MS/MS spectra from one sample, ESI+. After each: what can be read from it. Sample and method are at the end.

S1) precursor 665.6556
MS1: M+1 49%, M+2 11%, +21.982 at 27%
83.0854 4
95.0856 4
100.1120 100 C6H14N+
105.0699 7 C8H9+
117.0699 6 C9H9+
117.1384 18 C6H17N2+
131.0844 4
364.3564 23 C24H46NO+
366.3711 26 C24H48NO+
381.3837 88 C24H49N2O+
383.3991 94 C24H51N2O+
384.3260 20
458.2992 4
647.6451 61 C42H83N2O2+ (H2O lost)
Result: Ion C42H85N2O3+, likely [M+H]+ of C42H84N2O3; structure open. Likely class: Fatty Acyls. Estimated probability 0.99. Eluted at 15.4 min.
Ranked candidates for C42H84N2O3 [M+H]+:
CCCCCCCCCCCCCCCCCC(=O)NCCCCCCNC(=O)CCCCCCCCCCC(O)CCCCCC (in silico), p=0.18
CCCCCCCCCCCCCCCCCC(=O)NCCCCCCNC(=O)CC(O)CCCCCCCCCCCCCCC (in silico), p=0.03
none of these, p=0.79

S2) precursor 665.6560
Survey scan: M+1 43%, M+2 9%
55.0543 4
83.0857 5 C6H11+
95.0853 4 C7H11+
100.1120 94 C6H14N+
105.0698 9 C8H9+
117.0698 5 C9H9+
117.1386 19 C6H17N2+
364.3570 24 C24H46NO+
366.3718 28 C24H48NO+
381.3833 100 C24H49N2O+
383.3988 86 C24H51N2O+
384.3250 9
401.3529 4
647.6450 66 C42H83N2O2+ (H2O lost)
Result: Ion C42H85N2O3+, likely [M+H]+ of C42H84N2O3; structure open. Likely class: Fatty Acyls. Estimated probability 0.99. Eluted at 15.5 min.
Ranked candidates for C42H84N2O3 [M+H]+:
CCCCCCCCCCCCCCCCCC(=O)NCCCCCCNC(=O)CCCCCCCCCCC(O)CCCCCC (in silico), p=0.18
CCCCCCCCCCCCCCCCCC(=O)NCCCCCCNC(=O)CC(O)CCCCCCCCCCCCCCC (in silico), p=0.03
none of these, p=0.79

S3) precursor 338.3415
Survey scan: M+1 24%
57.0702 3
69.0699 5 C5H9+
75.0135 3
83.0854 3
91.9908 6
95.0852 5 C7H11+
97.1011 4 C7H13+
101.0591 3
102.0915 5 C5H12NO+
256.2630 100 C16H34NO+ (C6H10 lost)
338.3412 91 precursor
Result: Composition C22H44NO+; not identified further. Estimated probability 1.00. Eluted at 15.4 min.

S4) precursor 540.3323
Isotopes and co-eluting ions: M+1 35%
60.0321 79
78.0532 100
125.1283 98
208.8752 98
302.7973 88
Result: Not annotated. Eluted at 15.5 min.

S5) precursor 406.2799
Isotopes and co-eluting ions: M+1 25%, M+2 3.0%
88.9467 8
121.0380 8
129.0182 87 C5H5O4+
156.8400 8
157.0136 9 C6H5O5+
175.9249 8
185.0811 100 C9H13O4+
215.2316 8
259.1514 11
386.0650 10
Result: Ion C20H40NO7+, likely [M+NH4]+ of C20H36O7; structure open. Likely class: Carboxylic acids and derivatives. Estimated probability 0.97. Eluted at 15.4 min.
Ranked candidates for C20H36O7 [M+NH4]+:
CCCCCCOC(=O)C(O)(CC(=O)OCCCC)CC(=O)OCCCC, p=0.28
CCCCCCOC(=O)CC(O)(CC(=O)OCCCC)C(=O)OCCCC (in silico), p=0.15
tributyl 2-ethoxypropane-1,2,3-tricarboxylate, CCCCOC(=O)CC(CC(=O)OCCCC)(OCC)C(=O)OCCCC, p=0.04
none of these, p=0.53

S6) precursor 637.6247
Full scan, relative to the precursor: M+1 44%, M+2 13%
54.0544 6
83.0858 10 C6H11+
100.1120 100 C6H14N+
103.0609 7
117.1385 18 C6H17N2+
326.9674 9
338.3423 21 C22H44NO+
355.3677 94 C22H47N2O+
364.3561 27 C24H46NO+
381.3837 99 C24H49N2O+
409.6602 9
619.6122 74 C40H79N2O2+ (H2O lost)
621.3101 10
Result: Ion C40H81N2O3+, likely [M+H]+ of C40H80N2O3; structure open. Likely class: Fatty Acyls. Estimated probability 0.98. Eluted at 15.4 min.

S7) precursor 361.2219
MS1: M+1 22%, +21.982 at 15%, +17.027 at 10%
57.0701 3 C4H9+
129.0181 100 C5H5O4+
139.0026 6
157.0126 7 C6H5O5+
160.1935 3
185.0808 42 C9H13O4+
356.2956 3
Result: Level 2: Tributyl citrate | C18H32O7 | [M+H]+ | CCCCOC(=O)CC(O)(CC(=O)OCCCC)C(=O)OCCCC. (Organic acids and derivatives > Carboxylic acids and derivatives). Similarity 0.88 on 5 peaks. Eluted at 15.4 min.

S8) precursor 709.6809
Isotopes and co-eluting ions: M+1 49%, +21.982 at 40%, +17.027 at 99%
56.9649 10
88.9171 11
100.1118 85 C6H14N+
117.1384 24 C6H17N2+
118.8813 13
364.3563 33 C24H46NO+
381.3831 93 C24H49N2O+
392.3871 15 C26H50NO+
409.4151 100 C26H53N2O+
648.6879 15
655.4610 15
673.6589 85 C44H85N2O2+ (2 H2O lost)
Result: Ion C44H89N2O4+, likely [M+H]+ of C44H88N2O4; structure open. Likely class: Fatty Acyls. Estimated probability 0.96. Eluted at 15.4 min.

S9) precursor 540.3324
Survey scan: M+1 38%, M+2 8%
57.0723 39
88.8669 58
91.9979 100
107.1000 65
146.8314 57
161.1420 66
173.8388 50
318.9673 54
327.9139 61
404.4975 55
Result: No annotation. Eluted at 15.4 min.

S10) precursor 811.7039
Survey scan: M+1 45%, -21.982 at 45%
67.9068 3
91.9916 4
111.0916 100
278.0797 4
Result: No annotation. Eluted at 15.5 min.

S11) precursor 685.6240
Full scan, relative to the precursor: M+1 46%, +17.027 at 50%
105.0698 52 C8H9+
117.0697 11 C9H9+
122.0963 6 C8H12N+
131.0855 12 C10H11+
145.1013 4 C11H13+
355.2993 7 C25H39O+
384.3256 46 C26H42NO+
386.3413 100 C26H44NO+
401.3525 16 C26H45N2O+
403.3676 16 C26H47N2O+
667.6142 3
Result: Best ion formula, uncertain: C44H81N2O3+. Estimated probability 0.67. Eluted at 15.4 min.
Ranked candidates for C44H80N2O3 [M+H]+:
CCCCCCCCCCCCCCCCCC(=O)NCc1cccc(CNC(=O)CCCCCCCCCCC(O)CCCCCC)c1, p=0.15
CCCCCCCCCCCCCCCCCC(=O)NCc1ccc(CNC(=O)CCCCCCCCCCC(O)CCCCCC)cc1 (in silico), p=0.04
none of these, p=0.81

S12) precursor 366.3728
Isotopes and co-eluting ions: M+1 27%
102.0910 5 C5H12NO+
186.0594 5
284.2945 100 C18H38NO+ (C6H10 lost)
366.3725 93 precursor
Result: Composition C24H48NO+; not identified further. Estimated probability 0.97. Eluted at 15.4 min.
Ranked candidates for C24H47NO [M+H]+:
N-cyclohexyloctadecanamide, CCCCCCCCCCCCCCCCCC(=O)NC1CCCCC1, p=0.27
N-(3-ethylcyclobutyl)octadecanamide, CCCCCCCCCCCCCCCCCC(=O)NC1CC(CC)C1, p=0.07
none of these, p=0.66

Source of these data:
Organism: Homo sapiens
Mass spectrometer: Thermo Q Exactive Orbitrap
Sample metadata: time: 24 hours; strain: A549; material: lung cancer cells; genotype: wild type; method: reversed phase C30, positive mode; treatment: 10pc FBS and [U-13C6] glucose
Dataset: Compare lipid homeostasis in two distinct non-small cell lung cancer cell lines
